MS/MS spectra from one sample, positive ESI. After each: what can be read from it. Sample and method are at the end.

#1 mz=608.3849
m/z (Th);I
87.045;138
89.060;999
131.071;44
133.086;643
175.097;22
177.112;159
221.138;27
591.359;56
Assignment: C26H54O14, [M+NH4]+: HO-PEG13-OH or an isomer (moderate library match). OCCOCCOCCOCCOCCOCCOCCOCCOCCOCCOCCOCCOCCO. Eluted at 4.7 min.
Peaks: m/z 221.138 C10H21O5+ | m/z 177.112 C8H17O4+ | m/z 133.086 C6H13O3+ | m/z 89.060 C4H9O2+ | m/z 87.045 C4H7O2+

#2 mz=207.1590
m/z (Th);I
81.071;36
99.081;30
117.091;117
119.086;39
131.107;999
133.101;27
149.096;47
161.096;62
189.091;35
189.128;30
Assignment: Likely formula C10H22O4 ([M+H]+, ion C10H23O4+). Eluted at 4.7 min.
Peaks: m/z 131.107 C7H15O2+ loss of C3H8O2 | m/z 117.091 C6H13O2+ loss of C4H10O2

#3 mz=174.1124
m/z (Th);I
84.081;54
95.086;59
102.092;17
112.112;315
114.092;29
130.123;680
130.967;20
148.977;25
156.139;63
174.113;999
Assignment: The ion is C8H16NO3+. May be an in-source fragment. Eluted at 4.7 min.
Peaks: m/z 174.113 C8H16NO3+ precursor | m/z 130.123 C7H16NO+ loss of CO2 | m/z 114.092 C6H12NO+ loss of C2H4O2 | m/z 112.112 C7H14N+ loss of CH2O3 | m/z 95.086 C7H11+ loss of CH5NO3 | m/z 84.081 C5H10N+ loss of C3H6O3

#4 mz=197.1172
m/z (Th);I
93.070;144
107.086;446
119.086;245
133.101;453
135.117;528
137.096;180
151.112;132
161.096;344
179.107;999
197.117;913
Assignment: Putatively Loliolide (C11H16O3, [M+H]+): OC1CC(C)(C)C2=CC(=O)OC2(C)C1. Eluted at 4.8 min.
Peaks: m/z 197.117 C11H17O3+ precursor | m/z 179.107 C11H15O2+ loss of H2O | m/z 161.096 C11H13O+ loss of 2 H2O | m/z 151.112 C10H15O+ loss of CH2O2 | m/z 137.096 C9H13O+ loss of C2H4O2 | m/z 135.117 C10H15+ loss of CH2O3 | m/z 133.101 C10H13+ loss of CH2O2 + H2O | m/z 119.086 C9H11+ loss of C2H6O3 | m/z 107.086 C8H11+ loss of C3H6O3 | m/z 93.070 C7H9+

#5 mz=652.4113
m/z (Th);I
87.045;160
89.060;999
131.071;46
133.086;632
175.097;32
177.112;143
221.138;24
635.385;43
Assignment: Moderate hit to HO-PEG14-OH, OCCOCCOCCOCCOCCOCCOCCOCCOCCOCCOCCOCCOCCOCCO; C28H58O15 as [M+NH4]+. The formula is firmer than the structure. Eluted at 4.8 min.
Peaks: m/z 221.138 C10H21O5+ | m/z 177.112 C8H17O4+ | m/z 175.097 C8H15O4+ | m/z 133.086 C6H13O3+ | m/z 131.071 C6H11O3+ | m/z 89.060 C4H9O2+ | m/z 87.045 C4H7O2+

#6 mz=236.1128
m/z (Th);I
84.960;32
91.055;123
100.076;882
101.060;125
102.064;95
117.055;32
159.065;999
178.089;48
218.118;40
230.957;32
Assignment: The ion is C9H18NO6+. Eluted at 5.1 min.
Peaks: m/z 159.065 C7H11O4+ loss of C2H7NO2 | m/z 101.060 C5H9O2+ | m/z 91.055 C7H7+

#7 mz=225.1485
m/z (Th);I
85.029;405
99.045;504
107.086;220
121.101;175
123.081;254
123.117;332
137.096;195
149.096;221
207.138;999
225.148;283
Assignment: Likely formula C13H20O3 ([M+H]+, ion C13H21O3+). Eluted at 5.1 min.
Peaks: m/z 225.148 C13H21O3+ precursor | m/z 207.138 C13H19O2+ loss of H2O | m/z 149.096 C10H13O+ loss of C3H8O2 | m/z 137.096 C9H13O+ loss of C4H8O2 | m/z 123.117 C9H15+ | m/z 123.081 C8H11O+ | m/z 107.086 C8H11+ | m/z 99.045 C5H7O2+ | m/z 85.029 C4H5O2+

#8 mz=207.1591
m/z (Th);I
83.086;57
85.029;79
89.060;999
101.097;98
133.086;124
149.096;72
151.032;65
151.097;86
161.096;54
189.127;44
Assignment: [M+H]+ of C10H22O4: Triethylene glycol monobutyl ether, CCCCOCCOCCOCCO. Eluted at 5.1 min.
Structure candidates for C10H22O4 [M+H]+, most likely first: 93% Triethylene glycol monobutyl ether, CCCCOCCOCCOCCO | 7% not listed
Peaks: m/z 151.097 C6H15O4+ from *OCCOCCOCCO | m/z 133.086 C6H13O3+ from *CCOCCOCCO | m/z 101.097 C6H13O+ from *CCOCCCC | m/z 89.060 C4H9O2+ from *CCOCCO | m/z 85.029 C4H5O2+ | m/z 83.086 C6H11+

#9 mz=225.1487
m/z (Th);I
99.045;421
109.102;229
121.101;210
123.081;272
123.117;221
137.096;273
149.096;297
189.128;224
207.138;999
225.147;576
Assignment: No annotation. Eluted at 5.3 min.

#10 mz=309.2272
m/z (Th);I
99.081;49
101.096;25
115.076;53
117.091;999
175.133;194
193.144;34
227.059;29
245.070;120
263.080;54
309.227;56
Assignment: Likely formula C15H32O6 ([M+H]+, ion C15H33O6+). Eluted at 5.3 min.
Structure candidates for C15H32O6 [M+H]+, most likely first: 20% PPG (5), CC(O)COC(C)COC(C)COC(C)COC(C)CO | 10% OCCCOCCCOCCCOCCCOCCCO | 8% CC(O)COCC(C)OC(C)COCC(C)OC(C)CO | 5% CC(O)COC(C)COCC(C)OCC(C)OCC(C)O | 3% CC(O)COCC(C)OCC(C)OCC(C)OCC(C)O (in silico) | 54% not listed
Peaks: m/z 309.227 C15H33O6+ precursor | m/z 175.133 C9H19O3+ | m/z 117.091 C6H13O2+ | m/z 115.076 C6H11O2+ | m/z 99.081 C6H11O+

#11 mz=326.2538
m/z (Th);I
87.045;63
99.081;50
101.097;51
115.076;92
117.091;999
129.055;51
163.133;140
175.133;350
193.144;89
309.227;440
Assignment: Likely formula C15H32O6 ([M+NH4]+, ion C15H36NO6+). Eluted at 5.3 min.
Peaks: m/z 193.144 C9H21O4+ | m/z 175.133 C9H19O3+ | m/z 163.133 C8H19O3+ | m/z 129.055 C6H9O3+ | m/z 117.091 C6H13O2+ | m/z 115.076 C6H11O2+ | m/z 101.097 C6H13O+ | m/z 99.081 C6H11O+ | m/z 87.045 C4H7O2+

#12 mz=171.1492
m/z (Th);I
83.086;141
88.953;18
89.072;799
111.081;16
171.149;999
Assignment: Likely formula C9H18N2O ([M+H]+, ion C9H19N2O+). Eluted at 5.3 min.
Structure candidates for C9H18N2O [M+H]+, most likely first: 8% 2-amino-N-cyclohexylpropanamide, CC(N)C(=O)NC1CCCCC1 | 4% 2-(methylamino)-N-(1-methylcyclopentyl)acetamide, CNCC(=O)NC1(C)CCCC1 | 4% 1-Cyclohexyl-3-ethylurea, CCNC(=O)NC1CCCCC1 | 84% not listed
Peaks: m/z 171.149 C9H19N2O+ precursor | m/z 89.072 C3H9N2O+ loss of C6H10 | m/z 83.086 C6H11+ loss of C3H8N2O

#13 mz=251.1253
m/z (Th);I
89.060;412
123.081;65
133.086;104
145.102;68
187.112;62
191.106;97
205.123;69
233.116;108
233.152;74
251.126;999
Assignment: Likely formula C12H20O4 ([M+Na]+, ion C12H20NaO4+). Eluted at 5.6 min.
Peaks: m/z 251.126 C12H20NaO4+ precursor | m/z 233.116 C12H18NaO3+ loss of H2O | m/z 145.102 C11H13+ | m/z 133.086 C6H13O3+ | m/z 123.081 C8H11O+ | m/z 89.060 C4H9O2+

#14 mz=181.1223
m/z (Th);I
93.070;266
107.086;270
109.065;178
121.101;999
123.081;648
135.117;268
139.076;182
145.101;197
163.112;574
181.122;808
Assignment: The ion is C11H17O2+. Eluted at 5.6 min.
Peaks: m/z 181.122 C11H17O2+ precursor | m/z 163.112 C11H15O+ loss of H2O | m/z 145.101 C11H13+ loss of 2 H2O | m/z 139.076 C8H11O2+ loss of C3H6 | m/z 135.117 C10H15+ loss of CH2O2 | m/z 123.081 C8H11O+ loss of C3H6O | m/z 109.065 C7H9O+ loss of C4H8O | m/z 107.086 C8H11+ loss of C3H6O2 | m/z 93.070 C7H9+ loss of C4H8O2

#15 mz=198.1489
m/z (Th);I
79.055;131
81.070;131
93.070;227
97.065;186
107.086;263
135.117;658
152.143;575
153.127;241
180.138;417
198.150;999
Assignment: The ion is C11H20NO2+. Eluted at 5.6 min.
Peaks: m/z 198.150 C11H20NO2+ precursor | m/z 180.138 C11H18NO+ loss of H2O | m/z 153.127 C10H17O+ loss of CH3NO | m/z 152.143 C10H18N+ loss of CH2O2 | m/z 135.117 C10H15+ loss of CH5NO2 | m/z 107.086 C8H11+ loss of C3H9NO2 | m/z 97.065 C6H9O+ | m/z 93.070 C7H9+ | m/z 81.070 C6H9+ | m/z 79.055 C6H7+

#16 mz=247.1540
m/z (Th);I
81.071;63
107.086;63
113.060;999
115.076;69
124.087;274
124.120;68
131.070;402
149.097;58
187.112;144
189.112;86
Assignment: Likely formula C12H22O5 ([M+H]+, ion C12H23O5+). Eluted at 5.6 min.
Peaks: m/z 189.112 C9H17O4+ loss of C3H6O | m/z 149.097 C10H13O+ loss of C2H10O4 | m/z 131.070 C6H11O3+ | m/z 115.076 C6H11O2+ | m/z 113.060 C6H9O2+ | m/z 107.086 C8H11+ | m/z 81.071 C6H9+

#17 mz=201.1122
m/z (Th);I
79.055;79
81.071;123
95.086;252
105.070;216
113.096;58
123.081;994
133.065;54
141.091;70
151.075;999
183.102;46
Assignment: Likely formula C10H16O4 ([M+H]+, ion C10H17O4+). Eluted at 5.6 min.
Structure candidates for C10H16O4 [M+H]+, most likely first: 13% COC(=O)C1C(CC=O)CC(O)C1C | 5% COC(=O)C1CC2CCC1C(O)C2O | 4% 2-(4-methoxycarbonylcyclohexyl)acetic acid, COC(=O)C1CCC(CC(=O)O)CC1 | 3% methyl 5-(5-oxooxolan-2-yl)pentanoate, COC(=O)CCCCC1CCC(=O)O1 | 75% not listed
Peaks: m/z 183.102 C10H15O3+ loss of H2O | m/z 151.075 C9H11O2+ loss of CH6O2 | m/z 141.091 C8H13O2+ loss of C2H4O2 | m/z 133.065 C9H9O+ loss of CH8O3 | m/z 123.081 C8H11O+ loss of C2H6O3 | m/z 113.096 C7H13O+ loss of C3H4O3 | m/z 105.070 C8H9+ loss of C2H8O4 | m/z 95.086 C7H11+ | m/z 81.071 C6H9+ | m/z 79.055 C6H7+

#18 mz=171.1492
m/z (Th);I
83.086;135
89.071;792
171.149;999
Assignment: Likely formula C9H18N2O ([M+H]+, ion C9H19N2O+). Eluted at 5.6 min.
Structure candidates for C9H18N2O [M+H]+, most likely first: 8% 2-amino-N-cyclohexylpropanamide, CC(N)C(=O)NC1CCCCC1 | 4% 2-(methylamino)-N-(1-methylcyclopentyl)acetamide, CNCC(=O)NC1(C)CCCC1 | 4% 1-Cyclohexyl-3-ethylurea, CCNC(=O)NC1CCCCC1 | 84% not listed
Peaks: m/z 171.149 C9H19N2O+ precursor | m/z 89.071 C3H9N2O+ loss of C6H10 | m/z 83.086 C6H11+ loss of C3H8N2O

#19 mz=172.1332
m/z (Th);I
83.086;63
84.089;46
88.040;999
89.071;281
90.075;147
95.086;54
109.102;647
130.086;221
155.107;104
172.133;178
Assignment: The ion is C9H18NO2+. Eluted at 5.7 min.
Peaks: m/z 172.133 C9H18NO2+ precursor | m/z 155.107 C9H15O2+ loss of NH3 | m/z 130.086 C6H12NO2+ loss of C3H6 | m/z 109.102 C8H13+ loss of CH5NO2 | m/z 95.086 C7H11+ loss of C2H7NO2 | m/z 88.040 C3H6NO2+ loss of C6H12 | m/z 83.086 C6H11+ loss of C3H7NO2

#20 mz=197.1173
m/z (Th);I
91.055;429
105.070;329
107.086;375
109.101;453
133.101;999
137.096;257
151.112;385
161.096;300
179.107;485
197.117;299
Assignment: The ion is C11H17O3+. Eluted at 5.7 min.
Structure candidates for C11H16O3 [M+H]+, most likely first: 27% Loliolide, CC1(C)CC(O)CC2(C)OC(=O)C=C12 | 4% 1-oxacyclododec-9-ene-2,12-dione, O=C1CC=CCCCCCCC(=O)O1 | 69% not listed
Peaks: m/z 197.117 C11H17O3+ precursor | m/z 179.107 C11H15O2+ loss of H2O | m/z 161.096 C11H13O+ loss of 2 H2O | m/z 151.112 C10H15O+ loss of CH2O2 | m/z 137.096 C9H13O+ loss of C2H4O2 | m/z 133.101 C10H13+ loss of CH2O2 + H2O | m/z 109.101 C8H13+ loss of C3H4O3 | m/z 107.086 C8H11+ loss of C3H6O3 | m/z 105.070 C8H9+ loss of C3H8O3 | m/z 91.055 C7H7+

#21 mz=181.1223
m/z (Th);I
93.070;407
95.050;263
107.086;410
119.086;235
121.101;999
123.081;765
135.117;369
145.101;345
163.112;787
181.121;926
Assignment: Level 3: C11H16O2 | [M+H]+ | Dihydroactinidiolide or isomer | CC1(C)CCCC2(C)OC(=O)C=C12. Eluted at 5.7 min.
Peaks: m/z 181.121 C11H17O2+ precursor | m/z 163.112 C11H15O+ loss of H2O | m/z 145.101 C11H13+ loss of 2 H2O | m/z 135.117 C10H15+ loss of CH2O2 | m/z 123.081 C8H11O+ loss of C3H6O | m/z 119.086 C9H11+ loss of C2H6O2 | m/z 107.086 C8H11+ loss of C3H6O2 | m/z 93.070 C7H9+ loss of C4H8O2

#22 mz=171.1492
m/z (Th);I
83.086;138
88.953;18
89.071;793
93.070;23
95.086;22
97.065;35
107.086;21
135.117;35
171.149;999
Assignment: Likely formula C9H18N2O ([M+H]+, ion C9H19N2O+). Eluted at 5.8 min.
Structure candidates for C9H18N2O [M+H]+, most likely first: 25% 3-Cyclohexyl-1,1-dimethylurea, CN(C)C(=O)NC1CCCCC1 | 5% 1-Cyclohexyl-3-ethylurea, CCNC(=O)NC1CCCCC1 | 70% not listed
Peaks: m/z 171.149 C9H19N2O+ precursor | m/z 97.065 C6H9O+ loss of C3H10N2 | m/z 89.071 C3H9N2O+ loss of C6H10 | m/z 83.086 C6H11+ loss of C3H8N2O

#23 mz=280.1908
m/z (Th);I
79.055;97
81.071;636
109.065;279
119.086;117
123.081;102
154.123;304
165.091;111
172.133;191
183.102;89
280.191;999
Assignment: The ion is C16H26NO3+. Eluted at 5.8 min.
Peaks: m/z 280.191 C16H26NO3+ precursor | m/z 183.102 C10H15O3+ loss of C6H11N | m/z 172.133 C9H18NO2+ | m/z 165.091 C10H13O2+ | m/z 154.123 C9H16NO+ | m/z 123.081 C8H11O+ | m/z 119.086 C9H11+ | m/z 109.065 C7H9O+ | m/z 81.071 C6H9+ | m/z 79.055 C6H7+

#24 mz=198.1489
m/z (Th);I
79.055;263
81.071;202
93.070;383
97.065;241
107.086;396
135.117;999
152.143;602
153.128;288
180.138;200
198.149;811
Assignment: The ion is C11H20NO2+. Eluted at 5.8 min.
Peaks: m/z 198.149 C11H20NO2+ precursor | m/z 180.138 C11H18NO+ loss of H2O | m/z 153.128 C10H17O+ loss of CH3NO | m/z 152.143 C10H18N+ loss of CH2O2 | m/z 135.117 C10H15+ loss of CH5NO2 | m/z 107.086 C8H11+ loss of C3H9NO2 | m/z 97.065 C6H9O+ | m/z 93.070 C7H9+ | m/z 81.071 C6H9+ | m/z 79.055 C6H7+

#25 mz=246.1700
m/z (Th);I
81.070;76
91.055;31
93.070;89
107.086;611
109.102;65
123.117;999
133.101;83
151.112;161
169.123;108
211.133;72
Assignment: Likely formula C12H20O4 ([M+NH4]+, ion C12H24NO4+). Eluted at 5.8 min.
Peaks: m/z 211.133 C12H19O3+ loss of H2O + NH3 | m/z 169.123 C10H17O2+ loss of C2H7NO2 | m/z 151.112 C10H15O+ loss of C2H9NO3 | m/z 133.101 C10H13+ | m/z 123.117 C9H15+ | m/z 109.102 C8H13+ | m/z 107.086 C8H11+ | m/z 93.070 C7H9+ | m/z 81.070 C6H9+

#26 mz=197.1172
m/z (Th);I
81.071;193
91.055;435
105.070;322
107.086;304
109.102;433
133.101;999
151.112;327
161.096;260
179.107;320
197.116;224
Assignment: The ion is C11H17O3+. Eluted at 5.9 min.
Structure candidates for C11H16O3 [M+H]+, most likely first: 27% Loliolide, CC1(C)CC(O)CC2(C)OC(=O)C=C12 | 4% 1-oxacyclododec-9-ene-2,12-dione, O=C1CC=CCCCCCCC(=O)O1 | 69% not listed
Peaks: m/z 197.116 C11H17O3+ precursor | m/z 179.107 C11H15O2+ loss of H2O | m/z 161.096 C11H13O+ loss of 2 H2O | m/z 151.112 C10H15O+ loss of CH2O2 | m/z 133.101 C10H13+ loss of CH2O2 + H2O | m/z 109.102 C8H13+ loss of C3H4O3 | m/z 107.086 C8H11+ loss of C3H6O3 | m/z 105.070 C8H9+ loss of C3H8O3 | m/z 91.055 C7H7+ | m/z 81.071 C6H9+

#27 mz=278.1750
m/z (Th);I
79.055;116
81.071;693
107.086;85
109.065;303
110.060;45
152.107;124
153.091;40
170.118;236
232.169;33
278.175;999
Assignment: The ion is C16H24NO3+. Eluted at 5.9 min.
Peaks: m/z 278.175 C16H24NO3+ precursor | m/z 170.118 C9H16NO2+ | m/z 153.091 C9H13O2+ | m/z 152.107 C9H14NO+ | m/z 110.060 C6H8NO+ | m/z 109.065 C7H9O+ | m/z 107.086 C8H11+ | m/z 81.071 C6H9+ | m/z 79.055 C6H7+

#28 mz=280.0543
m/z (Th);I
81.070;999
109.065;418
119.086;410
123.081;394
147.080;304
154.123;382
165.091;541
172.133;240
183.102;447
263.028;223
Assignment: The ion is C10H19BrNO3+. Eluted at 6.0 min.
Peaks: m/z 263.028 C10H16BrO3+ loss of NH3 | m/z 172.133 C9H18NO2+ | m/z 154.123 C9H16NO+ | m/z 147.080 C10H11O+ | m/z 123.081 C8H11O+ | m/z 119.086 C9H11+ | m/z 109.065 C7H9O+ | m/z 81.070 C6H9+

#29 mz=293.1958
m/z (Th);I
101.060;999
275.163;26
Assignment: Likely formula C14H28O6 ([M+H]+, ion C14H29O6+). Eluted at 6.0 min.
Structure candidates for C14H28O6 [M+H]+, most likely first: 5% CCC(=O)OCCOCCOCCOCCOC(C)C (in silico) | 4% CC(=O)OCC(C)OCC(C)OCC(C)OCC(C)O (in silico) | 3% CC(=O)OC(C)COC(C)COC(C)COC(C)CO (in silico) | 88% not listed
Peaks: m/z 101.060 C5H9O2+

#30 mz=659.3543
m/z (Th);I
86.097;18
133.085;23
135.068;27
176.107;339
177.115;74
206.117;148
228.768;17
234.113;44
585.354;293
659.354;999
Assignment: No annotation. Eluted at 6.0 min.

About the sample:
Source given for the study: environmental samples
Mass spectrometer: Q Exactive
Study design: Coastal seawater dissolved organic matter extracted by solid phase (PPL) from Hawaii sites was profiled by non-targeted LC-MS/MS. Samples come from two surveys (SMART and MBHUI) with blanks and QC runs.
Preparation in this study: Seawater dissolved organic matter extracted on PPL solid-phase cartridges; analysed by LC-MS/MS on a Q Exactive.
Extract: PPL solid phase extraction
Setting: coastal survey (MBHUI)
Material: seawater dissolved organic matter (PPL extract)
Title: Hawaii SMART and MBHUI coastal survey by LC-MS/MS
Tags: DOM, Hawaii, Non-targeted LC-MS/MS
